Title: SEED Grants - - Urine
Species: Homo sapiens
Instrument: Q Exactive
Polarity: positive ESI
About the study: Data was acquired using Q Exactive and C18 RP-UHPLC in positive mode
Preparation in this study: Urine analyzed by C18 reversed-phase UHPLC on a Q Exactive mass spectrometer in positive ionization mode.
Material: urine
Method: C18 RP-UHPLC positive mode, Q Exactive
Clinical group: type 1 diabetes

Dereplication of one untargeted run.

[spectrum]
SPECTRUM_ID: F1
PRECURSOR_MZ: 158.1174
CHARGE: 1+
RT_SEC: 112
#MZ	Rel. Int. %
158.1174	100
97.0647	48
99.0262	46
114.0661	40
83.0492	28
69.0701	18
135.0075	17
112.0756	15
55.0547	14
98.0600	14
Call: The ion is C8H16NO2+.
Annotated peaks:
55.0547 = C4H7+ (C4H9NO2 lost)
69.0701 = C5H9+ (C3H7NO2 lost)
83.0492 = C5H7O+ (C3H9NO lost)
97.0647 = C6H9O+ (C2H7NO lost)
98.0600 = C5H8NO+ (C3H8O lost)
112.0756 = C6H10NO+ (C2H6O lost)
158.1174 = precursor

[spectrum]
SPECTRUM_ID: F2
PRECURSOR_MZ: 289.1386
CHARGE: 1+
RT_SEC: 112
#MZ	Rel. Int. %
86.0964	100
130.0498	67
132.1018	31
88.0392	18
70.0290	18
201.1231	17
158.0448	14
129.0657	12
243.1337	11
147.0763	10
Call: Ion C12H21N2O6+, likely [M+H]+ of C12H20N2O6; structure open.
Annotated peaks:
70.0290 = C3H4NO+
86.0964 = C5H12N+
88.0392 = C3H6NO2+
129.0657 = C5H9N2O2+ (C7H12O4 lost)
130.0498 = C5H8NO3+ (C7H13NO3 lost)
132.1018 = C6H14NO2+ (C6H7NO4 lost)
147.0763 = C5H11N2O3+ (C7H10O3 lost)
158.0448 = C6H8NO4+ (C6H13NO2 lost)
201.1231 = C9H17N2O3+ (C3H4O3 lost)
243.1337 = C11H19N2O4+ (CH2O2 lost)

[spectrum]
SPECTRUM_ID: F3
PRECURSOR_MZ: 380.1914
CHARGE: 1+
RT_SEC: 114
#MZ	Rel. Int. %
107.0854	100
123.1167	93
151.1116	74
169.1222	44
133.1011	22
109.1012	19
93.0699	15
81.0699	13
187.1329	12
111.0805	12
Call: Ion C16H30NO9+, likely [M+NH4]+ of C16H26O9; structure open.
Annotated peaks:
81.0699 = C6H9+
93.0699 = C7H9+
107.0854 = C8H11+
109.1012 = C8H13+
111.0805 = C7H11O+
123.1167 = C9H15+
133.1011 = C10H13+
151.1116 = C10H15O+
169.1222 = C10H17O2+
187.1329 = C10H19O3+ (C6H11NO6 lost)

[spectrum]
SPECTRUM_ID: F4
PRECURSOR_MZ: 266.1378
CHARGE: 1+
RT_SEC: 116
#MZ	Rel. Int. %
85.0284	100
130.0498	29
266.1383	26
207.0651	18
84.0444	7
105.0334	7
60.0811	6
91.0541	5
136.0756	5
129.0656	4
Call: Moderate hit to Benzoyl-carnitine, C[N+](C)(C)CC(CC(=O)O)OC(=O)c1ccccc1; C14H20NO4 as [M]+. The formula is firmer than the structure.
Annotated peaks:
60.0811 = C3H10N+
85.0284 = C4H5O2+ (C10H15NO2 lost)
105.0334 = C7H5O+ (C7H15NO3 lost)
207.0651 = C11H11O4+ (C3H9N lost)
266.1383 = precursor

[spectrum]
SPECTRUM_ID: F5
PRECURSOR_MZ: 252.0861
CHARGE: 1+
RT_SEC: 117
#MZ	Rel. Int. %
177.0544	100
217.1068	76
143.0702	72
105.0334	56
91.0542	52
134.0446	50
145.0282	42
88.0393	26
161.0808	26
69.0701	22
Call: Ion C12H14NO5+, likely [M+H]+ of C12H13NO5; structure open. Likely class: Carboxylic acids and derivatives.
Structure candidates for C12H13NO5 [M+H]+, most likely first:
20% Phenylacetylaspartic acid, O=C(O)CC(NC(=O)Cc1ccccc1)C(=O)O
4% Prolipyrone C, CC(=CC(=O)NCC(=O)O)c1ccc(C)c(=O)o1
3% N-feruloylglycine, COc1cc(C=CC(=O)NCC(=O)O)ccc1O
73% something else
Annotated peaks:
69.0701 = C5H9+ (C7H5NO5 lost)
88.0393 = C3H6NO2+ (C9H8O3 lost)
91.0542 = C7H7+ (C5H7NO5 lost)
105.0334 = C7H5O+ (C5H9NO4 lost)
134.0446 = C4H8NO4+ (C8H6O lost)
143.0702 = C7H11O3+ (C5H3NO2 lost)
145.0282 = C9H5O2+ (C3H9NO3 lost)
177.0544 = C10H9O3+ (C2H5NO2 lost)

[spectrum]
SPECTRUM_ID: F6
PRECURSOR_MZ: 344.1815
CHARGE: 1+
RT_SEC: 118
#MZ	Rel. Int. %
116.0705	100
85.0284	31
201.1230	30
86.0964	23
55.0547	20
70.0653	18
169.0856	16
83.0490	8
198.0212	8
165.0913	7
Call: Ion C15H26N3O6+, likely [M+H]+ of C15H25N3O6; structure open. Likely class: Carboxylic acids and derivatives.
Annotated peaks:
55.0547 = C4H7+
70.0653 = C4H8N+
83.0490 = C5H7O+
85.0284 = C4H5O2+
86.0964 = C5H12N+
116.0705 = C5H10NO2+
165.0913 = C10H13O2+ (C5H13N3O4 lost)
169.0856 = C9H13O3+ (C6H13N3O3 lost)
201.1230 = C9H17N2O3+ (C6H9NO3 lost)

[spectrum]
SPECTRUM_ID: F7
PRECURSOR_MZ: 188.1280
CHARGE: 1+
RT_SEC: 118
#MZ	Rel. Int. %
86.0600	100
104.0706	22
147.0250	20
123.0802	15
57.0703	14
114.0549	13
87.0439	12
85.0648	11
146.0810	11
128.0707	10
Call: Ion C9H18NO3+, likely [M+H]+ of C9H17NO3; structure open.
Annotated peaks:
57.0703 = C4H9+ (C5H9NO3 lost)
85.0648 = C5H9O+ (C4H9NO2 lost)
86.0600 = C4H8NO+ (C5H10O2 lost)
87.0439 = C4H7O2+ (C5H11NO lost)
104.0706 = C4H10NO2+ (C5H8O lost)
114.0549 = C5H8NO2+ (C4H10O lost)
123.0802 = C8H11O+ (CH7NO2 lost)
128.0707 = C6H10NO2+ (C3H8O lost)
146.0810 = C6H12NO3+ (C3H6 lost)

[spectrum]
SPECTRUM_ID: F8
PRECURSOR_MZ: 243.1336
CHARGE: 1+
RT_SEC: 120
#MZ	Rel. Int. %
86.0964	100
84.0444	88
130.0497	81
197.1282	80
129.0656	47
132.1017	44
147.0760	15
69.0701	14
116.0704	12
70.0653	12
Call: The ion is C11H19N2O4+. Likely class: Carboxylic acids and derivatives.
Annotated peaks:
69.0701 = C5H9+ (C6H10N2O4 lost)
70.0653 = C4H8N+ (C7H11NO4 lost)
84.0444 = C4H6NO+ (C7H13NO3 lost)
86.0964 = C5H12N+ (C6H7NO4 lost)
116.0704 = C5H10NO2+ (C6H9NO2 lost)
129.0656 = C5H9N2O2+ (C6H10O2 lost)
130.0497 = C5H8NO3+ (C6H11NO lost)
132.1017 = C6H14NO2+ (C5H5NO2 lost)
147.0760 = C5H11N2O3+ (C6H8O lost)
197.1282 = C10H17N2O2+ (CH2O2 lost)
